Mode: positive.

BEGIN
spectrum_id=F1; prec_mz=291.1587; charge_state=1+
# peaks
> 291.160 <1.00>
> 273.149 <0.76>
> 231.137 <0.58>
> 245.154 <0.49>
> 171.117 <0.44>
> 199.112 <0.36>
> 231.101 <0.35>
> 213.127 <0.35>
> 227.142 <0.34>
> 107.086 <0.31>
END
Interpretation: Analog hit: Damsin | C=C1C(=O)OC2C1CCC(C)C1CCC(=O)C12C | [M+H]+ | delta +42.0106 | +C2H2O. Ion C17H23O4+, neutral C17H22O4. The formula is firmer than the structure. tR 14.5 min.
Assigned peaks: m/z 107.086 C8H11+; m/z 171.117 C13H15+; m/z 199.112 C14H15O+ loss of C3H8O3; m/z 213.127 C15H17O+ loss of C2H6O3; m/z 227.142 C16H19O+ loss of CH2O2 + H2O; m/z 231.137 C15H19O2+ loss of C2H4O2; m/z 245.154 C16H21O2+ loss of CH2O2; m/z 273.149 C17H21O3+ loss of H2O; m/z 291.160 C17H23O4+ (precursor)

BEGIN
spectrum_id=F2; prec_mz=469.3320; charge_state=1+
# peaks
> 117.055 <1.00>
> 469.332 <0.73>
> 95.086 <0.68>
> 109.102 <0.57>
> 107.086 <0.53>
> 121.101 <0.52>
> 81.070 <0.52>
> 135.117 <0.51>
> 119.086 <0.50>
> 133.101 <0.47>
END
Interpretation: Ion formula C30H45O4+; adduct and structure open. Likely class: Prenol lipids. tR 11.5 min.
Assigned peaks: m/z 81.070 C6H9+; m/z 95.086 C7H11+; m/z 107.086 C8H11+; m/z 109.102 C8H13+; m/z 117.055 C5H9O3+; m/z 119.086 C9H11+; m/z 121.101 C9H13+; m/z 133.101 C10H13+; m/z 135.117 C10H15+; m/z 469.332 C30H45O4+ (precursor)

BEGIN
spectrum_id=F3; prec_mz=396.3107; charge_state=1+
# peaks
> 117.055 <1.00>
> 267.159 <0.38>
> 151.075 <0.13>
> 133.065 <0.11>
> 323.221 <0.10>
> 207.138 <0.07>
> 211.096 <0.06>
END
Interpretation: Ion formula C23H42NO4+; adduct and structure open. Likely class: Benzene and substituted derivatives. tR 11.1 min.
Assigned peaks: m/z 117.055 C5H9O3+; m/z 133.065 C9H9O+; m/z 151.075 C9H11O2+; m/z 207.138 C13H19O2+; m/z 211.096 C11H15O4+; m/z 267.159 C15H23O4+; m/z 323.221 C19H31O4+ loss of C4H11N

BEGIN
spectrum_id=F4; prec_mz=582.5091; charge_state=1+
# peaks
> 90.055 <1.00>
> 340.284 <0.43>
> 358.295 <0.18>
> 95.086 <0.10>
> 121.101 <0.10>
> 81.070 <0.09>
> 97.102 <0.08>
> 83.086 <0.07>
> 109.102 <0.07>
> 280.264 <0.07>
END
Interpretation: Ion C35H68NO5+, likely [M+H]+ of C35H67NO5; structure open. Likely class: Carboxylic acids and derivatives. tR 12.2 min.
Possible structures for C35H67NO5 [M+H]+ (probability): COC(=O)CNC(=O)CC(CCCCCCCCCCCC(C)C)OC(=O)CCCCCCCCCCCC(C)C (in silico) 20%; other 80%
Assigned peaks: m/z 81.070 C6H9+; m/z 83.086 C6H11+; m/z 90.055 C3H8NO2+; m/z 95.086 C7H11+; m/z 97.102 C7H13+; m/z 109.102 C8H13+; m/z 121.101 C9H13+; m/z 280.264 C18H34NO+; m/z 340.284 C20H38NO3+; m/z 358.295 C20H40NO4+

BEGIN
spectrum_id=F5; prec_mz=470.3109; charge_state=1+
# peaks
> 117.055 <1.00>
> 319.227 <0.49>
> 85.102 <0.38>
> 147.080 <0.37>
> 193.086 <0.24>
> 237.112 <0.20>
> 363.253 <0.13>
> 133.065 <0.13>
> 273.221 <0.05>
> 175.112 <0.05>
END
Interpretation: Ion C25H44NO7+, likely [M+NH4]+ of C25H40O7; structure open. tR 11.0 min.
Assigned peaks: m/z 85.102 C6H13+; m/z 117.055 C5H9O3+; m/z 133.065 C9H9O+; m/z 147.080 C10H11O+; m/z 175.112 C12H15O+; m/z 193.086 C11H13O3+; m/z 237.112 C13H17O4+; m/z 273.221 C19H29O+; m/z 319.227 C20H31O3+; m/z 363.253 C22H35O4+

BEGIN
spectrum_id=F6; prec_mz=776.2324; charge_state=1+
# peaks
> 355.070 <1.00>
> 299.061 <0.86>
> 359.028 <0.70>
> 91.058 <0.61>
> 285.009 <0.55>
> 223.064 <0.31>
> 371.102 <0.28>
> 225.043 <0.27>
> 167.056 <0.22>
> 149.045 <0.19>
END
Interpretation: Not annotated. tR 12.7 min.

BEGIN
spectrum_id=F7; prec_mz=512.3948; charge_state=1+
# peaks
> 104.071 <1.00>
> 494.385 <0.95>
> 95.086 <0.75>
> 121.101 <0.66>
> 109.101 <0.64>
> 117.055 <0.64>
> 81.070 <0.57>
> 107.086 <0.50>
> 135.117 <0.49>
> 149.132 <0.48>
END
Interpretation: Best ion formula, uncertain: C29H54NO6+. This ion alone may not settle the call. tR 11.7 min.
Assigned peaks: m/z 81.070 C6H9+; m/z 95.086 C7H11+; m/z 104.071 C4H10NO2+; m/z 107.086 C8H11+; m/z 109.101 C8H13+; m/z 117.055 C5H9O3+; m/z 121.101 C9H13+; m/z 135.117 C10H15+; m/z 149.132 C11H17+; m/z 494.385 C29H52NO5+ loss of H2O

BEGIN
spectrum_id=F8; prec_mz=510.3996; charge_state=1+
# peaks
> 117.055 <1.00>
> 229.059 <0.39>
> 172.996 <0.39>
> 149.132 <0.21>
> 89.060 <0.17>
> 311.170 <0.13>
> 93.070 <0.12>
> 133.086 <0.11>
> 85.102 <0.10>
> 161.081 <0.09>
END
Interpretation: Ion C26H56NO8+, likely [M+NH4]+ of C26H52O8; structure open. Likely class: Carboxylic acids and derivatives. tR 11.1 min.
Possible structures for C26H52O8 [M+NH4]+ (probability): CCCCCCCCCCCCCOCCOCCOCCOCCOCCOCC(=O)OC 52%; other 48%
Assigned peaks: m/z 85.102 C6H13+; m/z 89.060 C4H9O2+; m/z 93.070 C7H9+; m/z 117.055 C5H9O3+; m/z 133.086 C6H13O3+; m/z 149.132 C11H17+; m/z 161.081 C7H13O4+; m/z 311.170 C13H27O8+

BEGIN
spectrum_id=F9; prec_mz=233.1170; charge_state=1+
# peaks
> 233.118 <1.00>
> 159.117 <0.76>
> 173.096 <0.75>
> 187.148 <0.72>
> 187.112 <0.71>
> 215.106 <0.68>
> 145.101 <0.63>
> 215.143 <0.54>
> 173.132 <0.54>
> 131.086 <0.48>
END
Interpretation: Ion formula C14H17O3+; adduct and structure open. tR 14.0 min.
Assigned peaks: m/z 131.086 C10H11+; m/z 145.101 C11H13+ loss of C3H4O3; m/z 159.117 C12H15+ loss of C2H2O3; m/z 173.096 C12H13O+ loss of C2H4O2; m/z 187.112 C13H15O+ loss of CH2O2; m/z 215.106 C14H15O2+ loss of H2O; m/z 233.118 C14H17O3+ (precursor)

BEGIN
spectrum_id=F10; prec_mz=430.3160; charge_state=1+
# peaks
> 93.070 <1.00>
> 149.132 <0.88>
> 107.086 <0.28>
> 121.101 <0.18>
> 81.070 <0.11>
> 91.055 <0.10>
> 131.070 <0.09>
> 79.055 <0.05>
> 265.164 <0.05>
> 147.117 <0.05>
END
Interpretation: Ion C23H44NO6+, likely [M+NH4]+ of C23H40O6; structure open. tR 11.0 min.
Assigned peaks: m/z 79.055 C6H7+; m/z 81.070 C6H9+; m/z 91.055 C7H7+; m/z 93.070 C7H9+; m/z 107.086 C8H11+; m/z 121.101 C9H13+; m/z 131.070 C6H11O3+; m/z 147.117 C11H15+; m/z 149.132 C11H17+; m/z 265.164 C12H25O6+

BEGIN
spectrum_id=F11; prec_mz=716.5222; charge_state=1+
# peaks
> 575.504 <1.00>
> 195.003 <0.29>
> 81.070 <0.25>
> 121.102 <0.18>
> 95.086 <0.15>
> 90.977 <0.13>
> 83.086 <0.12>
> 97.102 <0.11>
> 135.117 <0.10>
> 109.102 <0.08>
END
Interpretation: [M+H]+ of PE 34:2, C39H74NO8P (rule-based lipid annotation). tR 13.0 min.
Assigned peaks: m/z 81.070 C6H9+; m/z 83.086 C6H11+; m/z 95.086 C7H11+; m/z 97.102 C7H13+; m/z 109.102 C8H13+; m/z 121.102 C9H13+; m/z 135.117 C10H15+; m/z 575.504 C37H67O4+

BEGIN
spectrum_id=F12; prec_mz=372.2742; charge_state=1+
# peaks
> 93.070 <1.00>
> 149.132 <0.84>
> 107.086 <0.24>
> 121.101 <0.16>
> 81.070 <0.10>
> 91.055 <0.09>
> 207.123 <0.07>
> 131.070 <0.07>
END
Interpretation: Ion formula C20H38NO5+; adduct and structure open. tR 10.9 min.
Assigned peaks: m/z 81.070 C6H9+; m/z 91.055 C7H7+; m/z 93.070 C7H9+; m/z 107.086 C8H11+; m/z 121.101 C9H13+; m/z 131.070 C6H11O3+; m/z 149.132 C11H17+; m/z 207.123 C9H19O5+

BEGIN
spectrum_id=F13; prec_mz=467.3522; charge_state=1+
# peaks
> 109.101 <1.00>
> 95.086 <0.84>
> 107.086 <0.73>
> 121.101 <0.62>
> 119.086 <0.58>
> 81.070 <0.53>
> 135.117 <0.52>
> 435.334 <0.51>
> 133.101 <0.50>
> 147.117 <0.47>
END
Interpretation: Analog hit: enoxolone | CC1(C(=O)O)CCC2(C)CCC3(C)C(=CC(=O)C4C5(C)CCC(O)C(C)(C)C5CCC43C)C2C1 | [M+H-H2O]+ | delta +14.0157 | +CH2. That gives C31H47O3+. Most simply one more CH2 (methylated form or homolog), position undetermined. The formula is firmer than the structure. tR 11.8 min.
Assigned peaks: m/z 81.070 C6H9+; m/z 95.086 C7H11+; m/z 107.086 C8H11+; m/z 109.101 C8H13+; m/z 119.086 C9H11+; m/z 121.101 C9H13+; m/z 133.101 C10H13+; m/z 135.117 C10H15+; m/z 147.117 C11H15+

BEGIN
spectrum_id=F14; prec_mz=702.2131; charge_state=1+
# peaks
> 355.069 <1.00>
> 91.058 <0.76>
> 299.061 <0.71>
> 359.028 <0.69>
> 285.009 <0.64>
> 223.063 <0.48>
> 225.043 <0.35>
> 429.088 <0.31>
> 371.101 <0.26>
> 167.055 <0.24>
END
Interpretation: No confident match or formula. tR 11.8 min.

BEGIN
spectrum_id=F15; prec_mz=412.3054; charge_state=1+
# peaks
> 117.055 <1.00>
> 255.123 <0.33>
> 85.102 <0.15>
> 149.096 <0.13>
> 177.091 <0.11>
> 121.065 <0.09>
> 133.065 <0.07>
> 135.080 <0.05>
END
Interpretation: Ion formula C23H42NO5+; adduct and structure open. tR 11.0 min.
Assigned peaks: m/z 85.102 C6H13+; m/z 117.055 C5H9O3+; m/z 121.065 C8H9O+; m/z 133.065 C9H9O+; m/z 135.080 C9H11O+; m/z 149.096 C10H13O+; m/z 177.091 C11H13O2+; m/z 255.123 C13H19O5+

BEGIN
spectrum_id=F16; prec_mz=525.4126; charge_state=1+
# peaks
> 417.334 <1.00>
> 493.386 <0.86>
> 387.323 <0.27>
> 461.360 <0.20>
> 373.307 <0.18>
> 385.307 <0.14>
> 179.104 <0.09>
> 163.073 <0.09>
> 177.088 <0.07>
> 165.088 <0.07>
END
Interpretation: Not annotated. tR 12.7 min.

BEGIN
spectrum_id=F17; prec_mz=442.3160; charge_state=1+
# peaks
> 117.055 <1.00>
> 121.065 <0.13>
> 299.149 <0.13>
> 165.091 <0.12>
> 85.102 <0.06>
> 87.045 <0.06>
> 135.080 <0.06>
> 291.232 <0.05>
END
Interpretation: Ion formula C24H44NO6+; adduct and structure open. Likely class: Phenol ethers. tR 11.0 min.
Assigned peaks: m/z 85.102 C6H13+; m/z 87.045 C4H7O2+; m/z 117.055 C5H9O3+; m/z 121.065 C8H9O+; m/z 135.080 C9H11O+; m/z 165.091 C10H13O2+; m/z 291.232 C19H31O2+; m/z 299.149 C15H23O6+

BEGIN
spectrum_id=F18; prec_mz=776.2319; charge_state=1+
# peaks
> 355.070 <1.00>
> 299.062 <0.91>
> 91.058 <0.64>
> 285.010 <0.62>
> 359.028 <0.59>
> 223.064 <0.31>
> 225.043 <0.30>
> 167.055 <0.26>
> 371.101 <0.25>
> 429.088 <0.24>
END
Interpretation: Not annotated. tR 12.4 min.

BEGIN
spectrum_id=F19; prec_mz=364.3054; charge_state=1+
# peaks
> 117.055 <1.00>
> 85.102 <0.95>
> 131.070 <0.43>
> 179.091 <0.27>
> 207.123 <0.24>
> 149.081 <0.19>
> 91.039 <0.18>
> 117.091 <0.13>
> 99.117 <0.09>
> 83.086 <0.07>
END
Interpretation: Ion C19H42NO5+, likely [M+NH4]+ of C19H38O5; structure open. tR 11.1 min.
Possible structures for C19H38O5 [M+NH4]+ (probability): methyl 2-[2-(2-dodecoxyethoxy)ethoxy]acetate, CCCCCCCCCCCCOCCOCCOCC(=O)OC 43%; other 57%
Assigned peaks: m/z 83.086 C6H11+; m/z 85.102 C6H13+; m/z 91.039 C3H7O3+; m/z 99.117 C7H15+; m/z 117.055 C5H9O3+; m/z 117.091 C6H13O2+; m/z 131.070 C6H11O3+; m/z 149.081 C6H13O4+; m/z 179.091 C7H15O5+; m/z 207.123 C9H19O5+

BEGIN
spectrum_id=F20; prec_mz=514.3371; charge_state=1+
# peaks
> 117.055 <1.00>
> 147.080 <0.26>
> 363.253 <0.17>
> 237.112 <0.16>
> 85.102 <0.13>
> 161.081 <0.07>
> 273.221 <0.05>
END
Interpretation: Ion C27H48NO8+, likely [M+NH4]+ of C27H44O8; structure open. tR 10.9 min.
Assigned peaks: m/z 85.102 C6H13+; m/z 117.055 C5H9O3+; m/z 147.080 C10H11O+; m/z 161.081 C7H13O4+; m/z 237.112 C13H17O4+; m/z 273.221 C19H29O+; m/z 363.253 C22H35O4+

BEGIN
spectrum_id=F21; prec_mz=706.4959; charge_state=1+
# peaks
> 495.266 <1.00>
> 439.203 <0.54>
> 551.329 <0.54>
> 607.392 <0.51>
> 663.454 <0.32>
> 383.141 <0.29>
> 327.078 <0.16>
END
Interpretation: Unassigned. tR 12.4 min.

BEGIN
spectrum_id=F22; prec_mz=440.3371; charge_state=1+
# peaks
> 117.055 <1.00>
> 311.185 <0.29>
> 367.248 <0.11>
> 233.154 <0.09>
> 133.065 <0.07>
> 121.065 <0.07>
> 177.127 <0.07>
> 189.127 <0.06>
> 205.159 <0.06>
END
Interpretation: Ion formula C25H46NO5+; adduct and structure open. tR 11.2 min.
Assigned peaks: m/z 117.055 C5H9O3+; m/z 121.065 C8H9O+; m/z 133.065 C9H9O+; m/z 177.127 C12H17O+; m/z 189.127 C13H17O+; m/z 205.159 C14H21O+; m/z 233.154 C15H21O2+; m/z 311.185 C17H27O5+; m/z 367.248 C21H35O5+ loss of C4H11N

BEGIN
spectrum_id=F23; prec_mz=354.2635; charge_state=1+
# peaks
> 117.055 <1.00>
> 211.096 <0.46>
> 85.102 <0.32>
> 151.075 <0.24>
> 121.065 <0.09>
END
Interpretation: Ion C20H36NO4+, likely [M+NH4]+ of C20H32O4; structure open. tR 11.0 min.
Assigned peaks: m/z 85.102 C6H13+; m/z 117.055 C5H9O3+; m/z 121.065 C8H9O+; m/z 151.075 C9H11O2+; m/z 211.096 C11H15O4+

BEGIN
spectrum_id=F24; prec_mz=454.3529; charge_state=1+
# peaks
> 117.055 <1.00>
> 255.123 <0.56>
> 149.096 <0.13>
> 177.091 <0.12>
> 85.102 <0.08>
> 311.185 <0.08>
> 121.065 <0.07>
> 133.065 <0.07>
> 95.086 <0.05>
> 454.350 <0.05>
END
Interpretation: Formula only (level 4): ion C26H48NO5+; adduct uncertain. tR 11.4 min.
Assigned peaks: m/z 85.102 C6H13+; m/z 95.086 C7H11+; m/z 117.055 C5H9O3+; m/z 121.065 C8H9O+; m/z 133.065 C9H9O+; m/z 149.096 C10H13O+; m/z 177.091 C11H13O2+; m/z 255.123 C13H19O5+; m/z 311.185 C17H27O5+; m/z 454.350 C26H48NO5+ (precursor)

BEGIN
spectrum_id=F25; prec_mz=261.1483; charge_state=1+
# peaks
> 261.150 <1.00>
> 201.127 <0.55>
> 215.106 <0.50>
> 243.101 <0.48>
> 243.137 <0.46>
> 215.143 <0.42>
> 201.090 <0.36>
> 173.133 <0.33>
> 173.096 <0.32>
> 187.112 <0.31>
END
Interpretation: Ion formula C16H21O3+; adduct and structure open. tR 13.9 min.
Assigned peaks: m/z 173.096 C12H13O+ loss of C4H8O2; m/z 173.133 C13H17+ loss of C3H4O3; m/z 187.112 C13H15O+ loss of C3H6O2; m/z 201.127 C14H17O+ loss of C2H4O2; m/z 215.106 C14H15O2+ loss of C2H6O; m/z 215.143 C15H19O+ loss of CH2O2; m/z 261.150 C16H21O3+ (precursor)

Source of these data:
Source given for the study: environmental samples
Instrument: Q Exactive
Study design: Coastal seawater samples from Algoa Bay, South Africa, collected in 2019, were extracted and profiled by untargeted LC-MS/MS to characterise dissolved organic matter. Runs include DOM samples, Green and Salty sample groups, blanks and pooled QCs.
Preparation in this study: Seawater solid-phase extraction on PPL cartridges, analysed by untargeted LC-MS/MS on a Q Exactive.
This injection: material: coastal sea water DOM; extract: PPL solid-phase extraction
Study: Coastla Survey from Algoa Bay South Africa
